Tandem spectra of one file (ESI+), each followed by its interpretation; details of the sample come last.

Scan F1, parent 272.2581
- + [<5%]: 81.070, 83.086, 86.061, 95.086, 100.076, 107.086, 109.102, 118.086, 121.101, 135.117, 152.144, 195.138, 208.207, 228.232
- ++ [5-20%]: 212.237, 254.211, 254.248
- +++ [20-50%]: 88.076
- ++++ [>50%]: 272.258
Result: Ion formula C16H34NO2+; adduct and structure open. Possibly formed in the source. Observed at 533 s.
Fragment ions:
272.258 = C16H34NO2+ (precursor)
254.248 = C16H32NO+
228.232 = C14H30NO+
212.237 = C14H30N+
208.207 = C14H26N+
118.086 = C5H12NO2+
109.102 = C8H13+
100.076 = C5H10NO+
95.086 = C7H11+
88.076 = C4H10NO+
86.061 = C4H8NO+

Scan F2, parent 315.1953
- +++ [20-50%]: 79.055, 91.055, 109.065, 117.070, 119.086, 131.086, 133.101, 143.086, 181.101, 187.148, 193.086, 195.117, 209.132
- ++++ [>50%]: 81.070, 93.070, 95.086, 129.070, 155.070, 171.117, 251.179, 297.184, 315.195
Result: Ion formula C20H27O3+; adduct and structure open. Observed at 517 s.
Fragment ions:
315.195 = C20H27O3+ (precursor)
209.132 = C16H17+
195.117 = C15H15+
193.086 = C11H13O3+
187.148 = C14H19+
181.101 = C14H13+
171.117 = C13H15+
155.070 = C8H11O3+
143.086 = C11H11+
133.101 = C10H13+
131.086 = C10H11+
129.070 = C10H9+
119.086 = C9H11+
117.070 = C9H9+
109.065 = C7H9O+
95.086 = C7H11+
93.070 = C7H9+
91.055 = C7H7+
81.070 = C6H9+
79.055 = C6H7+

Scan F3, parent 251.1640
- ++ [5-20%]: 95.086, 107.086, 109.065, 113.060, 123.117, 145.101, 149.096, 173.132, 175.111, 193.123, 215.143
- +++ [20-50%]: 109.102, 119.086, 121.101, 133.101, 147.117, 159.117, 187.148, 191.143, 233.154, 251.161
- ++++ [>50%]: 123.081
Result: Ion formula C15H23O3+; adduct and structure open. Observed at 528 s.
Fragment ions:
233.154 = C15H21O2+
215.143 = C15H19O+
193.123 = C12H17O2+
191.143 = C13H19O+
187.148 = C14H19+
173.132 = C13H17+
159.117 = C12H15+
149.096 = C10H13O+
147.117 = C11H15+
145.101 = C11H13+
133.101 = C10H13+
123.117 = C9H15+
119.086 = C9H11+
113.060 = C6H9O2+
109.102 = C8H13+
109.065 = C7H9O+
107.086 = C8H11+
95.086 = C7H11+

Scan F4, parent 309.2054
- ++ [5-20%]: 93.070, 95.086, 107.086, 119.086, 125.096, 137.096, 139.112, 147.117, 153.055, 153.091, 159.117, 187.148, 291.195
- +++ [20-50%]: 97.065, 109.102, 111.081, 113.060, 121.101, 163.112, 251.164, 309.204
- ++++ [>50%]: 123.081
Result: Ion formula C18H29O4+; adduct and structure open. Observed at 523 s.
Fragment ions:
309.204 = C18H29O4+ (precursor)
251.164 = C15H23O3+
187.148 = C14H19+
163.112 = C11H15O+
159.117 = C12H15+
153.091 = C9H13O2+
153.055 = C8H9O3+
147.117 = C11H15+
139.112 = C9H15O+
125.096 = C8H13O+
119.086 = C9H11+
113.060 = C6H9O2+
111.081 = C7H11O+
109.102 = C8H13+
107.086 = C8H11+
97.065 = C6H9O+
95.086 = C7H11+
93.070 = C7H9+

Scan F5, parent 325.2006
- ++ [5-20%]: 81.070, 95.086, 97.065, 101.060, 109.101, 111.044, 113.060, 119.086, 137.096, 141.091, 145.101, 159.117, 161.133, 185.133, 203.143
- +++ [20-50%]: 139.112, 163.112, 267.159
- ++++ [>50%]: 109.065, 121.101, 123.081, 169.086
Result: Ion formula C18H29O5+; adduct and structure open. Observed at 516 s.
Fragment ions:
267.159 = C15H23O4+
203.143 = C14H19O+
169.086 = C9H13O3+
163.112 = C11H15O+
161.133 = C12H17+
159.117 = C12H15+
145.101 = C11H13+
141.091 = C8H13O2+
139.112 = C9H15O+
119.086 = C9H11+
113.060 = C6H9O2+
111.044 = C6H7O2+
109.101 = C8H13+
109.065 = C7H9O+
101.060 = C5H9O2+
97.065 = C6H9O+
95.086 = C7H11+
81.070 = C6H9+

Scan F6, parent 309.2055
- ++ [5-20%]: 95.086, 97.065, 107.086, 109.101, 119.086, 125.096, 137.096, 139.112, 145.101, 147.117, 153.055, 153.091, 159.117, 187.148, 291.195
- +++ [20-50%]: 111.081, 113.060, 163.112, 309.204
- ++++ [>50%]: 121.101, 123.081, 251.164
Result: Ion formula C18H29O4+; adduct and structure open. Observed at 517 s.
Fragment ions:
309.204 = C18H29O4+ (precursor)
251.164 = C15H23O3+
187.148 = C14H19+
163.112 = C11H15O+
159.117 = C12H15+
153.091 = C9H13O2+
153.055 = C8H9O3+
147.117 = C11H15+
145.101 = C11H13+
139.112 = C9H15O+
125.096 = C8H13O+
119.086 = C9H11+
113.060 = C6H9O2+
111.081 = C7H11O+
109.101 = C8H13+
107.086 = C8H11+
97.065 = C6H9O+
95.086 = C7H11+

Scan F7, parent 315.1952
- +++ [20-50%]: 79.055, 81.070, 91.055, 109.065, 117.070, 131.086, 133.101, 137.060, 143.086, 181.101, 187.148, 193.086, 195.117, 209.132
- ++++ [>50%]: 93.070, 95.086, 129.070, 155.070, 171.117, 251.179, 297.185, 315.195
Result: Ion formula C20H27O3+; adduct and structure open. Observed at 523 s.
Fragment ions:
315.195 = C20H27O3+ (precursor)
251.179 = C19H23+
209.132 = C16H17+
195.117 = C15H15+
193.086 = C11H13O3+
187.148 = C14H19+
181.101 = C14H13+
171.117 = C13H15+
155.070 = C8H11O3+
143.086 = C11H11+
137.060 = C8H9O2+
133.101 = C10H13+
131.086 = C10H11+
129.070 = C10H9+
117.070 = C9H9+
109.065 = C7H9O+
95.086 = C7H11+
93.070 = C7H9+
91.055 = C7H7+
81.070 = C6H9+
79.055 = C6H7+

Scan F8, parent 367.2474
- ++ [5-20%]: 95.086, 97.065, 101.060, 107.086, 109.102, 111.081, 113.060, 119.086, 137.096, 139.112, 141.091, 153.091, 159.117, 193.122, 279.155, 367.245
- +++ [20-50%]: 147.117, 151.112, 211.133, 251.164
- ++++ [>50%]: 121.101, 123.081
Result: Ion formula C21H35O5+; adduct and structure open. Observed at 525 s.
Fragment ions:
367.245 = C21H35O5+ (precursor)
211.133 = C12H19O3+
193.122 = C12H17O2+
159.117 = C12H15+
153.091 = C9H13O2+
151.112 = C10H15O+
147.117 = C11H15+
141.091 = C8H13O2+
139.112 = C9H15O+
119.086 = C9H11+
113.060 = C6H9O2+
111.081 = C7H11O+
109.102 = C8H13+
107.086 = C8H11+
101.060 = C5H9O2+
97.065 = C6H9O+
95.086 = C7H11+

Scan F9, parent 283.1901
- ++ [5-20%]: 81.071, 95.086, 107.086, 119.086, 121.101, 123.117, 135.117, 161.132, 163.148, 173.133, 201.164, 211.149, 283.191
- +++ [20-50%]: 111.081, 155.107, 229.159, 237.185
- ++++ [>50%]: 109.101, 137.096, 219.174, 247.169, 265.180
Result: Ion formula C16H27O4+; adduct and structure open. Observed at 515 s.
Fragment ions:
283.191 = C16H27O4+ (precursor)
265.180 = C16H25O3+
247.169 = C16H23O2+
237.185 = C15H25O2+
229.159 = C16H21O+
219.174 = C15H23O+
211.149 = C16H19+
201.164 = C15H21+
173.133 = C13H17+
163.148 = C12H19+
161.132 = C12H17+
155.107 = C9H15O2+
135.117 = C10H15+
123.117 = C9H15+
119.086 = C9H11+
111.081 = C7H11O+
109.101 = C8H13+
107.086 = C8H11+
95.086 = C7H11+
81.071 = C6H9+

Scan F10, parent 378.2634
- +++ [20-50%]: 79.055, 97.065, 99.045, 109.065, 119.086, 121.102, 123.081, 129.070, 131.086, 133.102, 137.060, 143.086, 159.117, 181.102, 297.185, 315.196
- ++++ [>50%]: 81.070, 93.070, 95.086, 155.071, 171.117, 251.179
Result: Ion formula C22H36NO4+; adduct and structure open. Observed at 524 s.
Fragment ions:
315.196 = C20H27O3+
297.185 = C20H25O2+
181.102 = C14H13+
171.117 = C13H15+
159.117 = C12H15+
155.071 = C8H11O3+
143.086 = C11H11+
137.060 = C8H9O2+
133.102 = C10H13+
131.086 = C10H11+
129.070 = C10H9+
119.086 = C9H11+
109.065 = C7H9O+
99.045 = C5H7O2+
97.065 = C6H9O+
95.086 = C7H11+
93.070 = C7H9+
81.070 = C6H9+
79.055 = C6H7+

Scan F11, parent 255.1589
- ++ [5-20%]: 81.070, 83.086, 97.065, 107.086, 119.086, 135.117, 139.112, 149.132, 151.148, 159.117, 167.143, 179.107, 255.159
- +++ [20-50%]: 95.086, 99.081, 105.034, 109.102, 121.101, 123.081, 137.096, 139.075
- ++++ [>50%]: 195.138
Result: Ion formula C14H23O4+; adduct and structure open. Observed at 516 s.
Fragment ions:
255.159 = C14H23O4+ (precursor)
195.138 = C12H19O2+
179.107 = C11H15O2+
167.143 = C11H19O+
159.117 = C12H15+
151.148 = C11H19+
149.132 = C11H17+
139.112 = C9H15O+
139.075 = C8H11O2+
135.117 = C10H15+
119.086 = C9H11+
109.102 = C8H13+
107.086 = C8H11+
105.034 = C7H5O+
99.081 = C6H11O+
97.065 = C6H9O+
95.086 = C7H11+
83.086 = C6H11+
81.070 = C6H9+

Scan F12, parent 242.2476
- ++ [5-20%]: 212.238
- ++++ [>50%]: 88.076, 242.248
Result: Ion formula C15H32NO+; adduct and structure open. Possibly formed in the source. Observed at 532 s.
Fragment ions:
242.248 = C15H32NO+ (precursor)
212.238 = C14H30N+
88.076 = C4H10NO+

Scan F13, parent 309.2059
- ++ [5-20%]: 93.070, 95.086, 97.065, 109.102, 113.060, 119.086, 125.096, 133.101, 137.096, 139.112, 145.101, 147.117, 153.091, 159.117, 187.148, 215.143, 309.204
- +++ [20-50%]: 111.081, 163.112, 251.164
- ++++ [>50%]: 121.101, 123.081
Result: Ion formula C18H29O4+; adduct and structure open. Observed at 530 s.
Fragment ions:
309.204 = C18H29O4+ (precursor)
251.164 = C15H23O3+
215.143 = C15H19O+
187.148 = C14H19+
163.112 = C11H15O+
159.117 = C12H15+
153.091 = C9H13O2+
147.117 = C11H15+
145.101 = C11H13+
139.112 = C9H15O+
133.101 = C10H13+
125.096 = C8H13O+
119.086 = C9H11+
113.060 = C6H9O2+
111.081 = C7H11O+
109.102 = C8H13+
97.065 = C6H9O+
95.086 = C7H11+
93.070 = C7H9+

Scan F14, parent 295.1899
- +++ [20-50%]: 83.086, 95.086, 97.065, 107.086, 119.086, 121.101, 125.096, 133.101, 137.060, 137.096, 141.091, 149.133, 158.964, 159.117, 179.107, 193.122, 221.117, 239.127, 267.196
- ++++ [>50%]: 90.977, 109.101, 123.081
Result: Ion formula C17H27O4+; adduct and structure open. Observed at 521 s.
Fragment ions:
267.196 = C16H27O3+
193.122 = C12H17O2+
179.107 = C11H15O2+
159.117 = C12H15+
149.133 = C11H17+
141.091 = C8H13O2+
137.060 = C8H9O2+
133.101 = C10H13+
125.096 = C8H13O+
119.086 = C9H11+
109.101 = C8H13+
107.086 = C8H11+
97.065 = C6H9O+
95.086 = C7H11+
83.086 = C6H11+

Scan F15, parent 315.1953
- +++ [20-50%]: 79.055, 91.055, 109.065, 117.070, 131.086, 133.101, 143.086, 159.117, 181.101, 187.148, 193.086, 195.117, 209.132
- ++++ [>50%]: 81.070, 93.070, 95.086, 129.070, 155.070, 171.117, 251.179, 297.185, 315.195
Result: Level 3: related to the [M+H-H2O]+ ion of Gitoxigenin, CC12CCC(O)CC1CCC1C2CCC2(C)C(C3=CC(=O)OC3)C(O)CC12O, with -C3H6O (-58.0419 Da). Ion formula C20H27O3+. The formula is firmer than the structure. Observed at 529 s.
Fragment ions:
315.195 = C20H27O3+ (precursor)
251.179 = C19H23+
209.132 = C16H17+
195.117 = C15H15+
181.101 = C14H13+
171.117 = C13H15+
159.117 = C12H15+
143.086 = C11H11+
133.101 = C10H13+
131.086 = C10H11+
129.070 = C10H9+
117.070 = C9H9+
95.086 = C7H11+
93.070 = C7H9+
91.055 = C7H7+
81.070 = C6H9+
79.055 = C6H7+

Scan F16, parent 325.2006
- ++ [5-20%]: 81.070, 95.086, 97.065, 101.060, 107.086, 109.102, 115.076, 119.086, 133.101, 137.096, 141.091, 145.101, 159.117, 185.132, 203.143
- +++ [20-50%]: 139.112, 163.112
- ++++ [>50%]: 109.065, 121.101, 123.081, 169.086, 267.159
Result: Ion formula C18H29O5+; adduct and structure open. Observed at 522 s.
Fragment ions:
267.159 = C15H23O4+
203.143 = C14H19O+
169.086 = C9H13O3+
163.112 = C11H15O+
159.117 = C12H15+
145.101 = C11H13+
141.091 = C8H13O2+
139.112 = C9H15O+
133.101 = C10H13+
119.086 = C9H11+
115.076 = C6H11O2+
109.102 = C8H13+
109.065 = C7H9O+
107.086 = C8H11+
101.060 = C5H9O2+
97.065 = C6H9O+
95.086 = C7H11+
81.070 = C6H9+

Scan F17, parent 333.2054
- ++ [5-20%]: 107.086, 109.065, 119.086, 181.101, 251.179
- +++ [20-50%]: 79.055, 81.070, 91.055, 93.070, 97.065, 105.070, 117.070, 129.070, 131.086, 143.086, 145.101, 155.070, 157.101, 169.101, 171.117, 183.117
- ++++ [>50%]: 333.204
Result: Unknown. Observed at 515 s.

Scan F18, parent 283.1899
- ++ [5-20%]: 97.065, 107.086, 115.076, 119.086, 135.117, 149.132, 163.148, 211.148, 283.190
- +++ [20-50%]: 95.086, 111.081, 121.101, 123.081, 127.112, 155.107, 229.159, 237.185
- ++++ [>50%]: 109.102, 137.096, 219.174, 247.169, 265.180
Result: Ion formula C16H27O4+; adduct and structure open. Observed at 522 s.
Fragment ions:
283.190 = C16H27O4+ (precursor)
265.180 = C16H25O3+
247.169 = C16H23O2+
229.159 = C16H21O+
219.174 = C15H23O+
211.148 = C16H19+
163.148 = C12H19+
155.107 = C9H15O2+
149.132 = C11H17+
135.117 = C10H15+
127.112 = C8H15O+
119.086 = C9H11+
115.076 = C6H11O2+
111.081 = C7H11O+
109.102 = C8H13+
107.086 = C8H11+
97.065 = C6H9O+
95.086 = C7H11+

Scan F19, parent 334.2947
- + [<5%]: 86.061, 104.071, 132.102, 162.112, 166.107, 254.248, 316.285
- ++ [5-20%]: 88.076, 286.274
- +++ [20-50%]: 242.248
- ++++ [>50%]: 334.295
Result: C18H40NO4+; most likely C18H39NO4 as [M+H]+. No structure assigned. Observed at 531 s.
Chance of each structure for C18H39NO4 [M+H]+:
CCCCCCCCCCCC[N+]([O-])(CCO)CCOCCO (in silico) (12%)
3-[2,3-dihydroxypropyl(dodecyl)amino]propane-1,2-diol, CCCCCCCCCCCCN(CC(O)CO)CC(O)CO (11%)
something else (77%)
Fragment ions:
334.295 = C18H40NO4+ (precursor)
316.285 = C18H38NO3+
242.248 = C15H32NO+
166.107 = C6H16NO4+
162.112 = C7H16NO3+
132.102 = C6H14NO2+
104.071 = C4H10NO2+
88.076 = C4H10NO+
86.061 = C4H8NO+

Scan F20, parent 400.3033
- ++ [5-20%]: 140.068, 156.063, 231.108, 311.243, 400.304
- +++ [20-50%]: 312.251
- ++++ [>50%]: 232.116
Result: Ion formula C20H43NNaO5+; adduct and structure open. Another ion of the same compound would help confirm this. Observed at 528 s.
Fragment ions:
400.304 = C20H43NNaO5+ (precursor)
312.251 = C16H35NNaO3+
232.116 = C8H19NNaO5+
156.063 = C5H11NNaO3+
140.068 = C5H11NNaO2+

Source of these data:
Source given for the study: environmental samples
Instrument: Q Exactive
Sample: method: positive mode
Dataset: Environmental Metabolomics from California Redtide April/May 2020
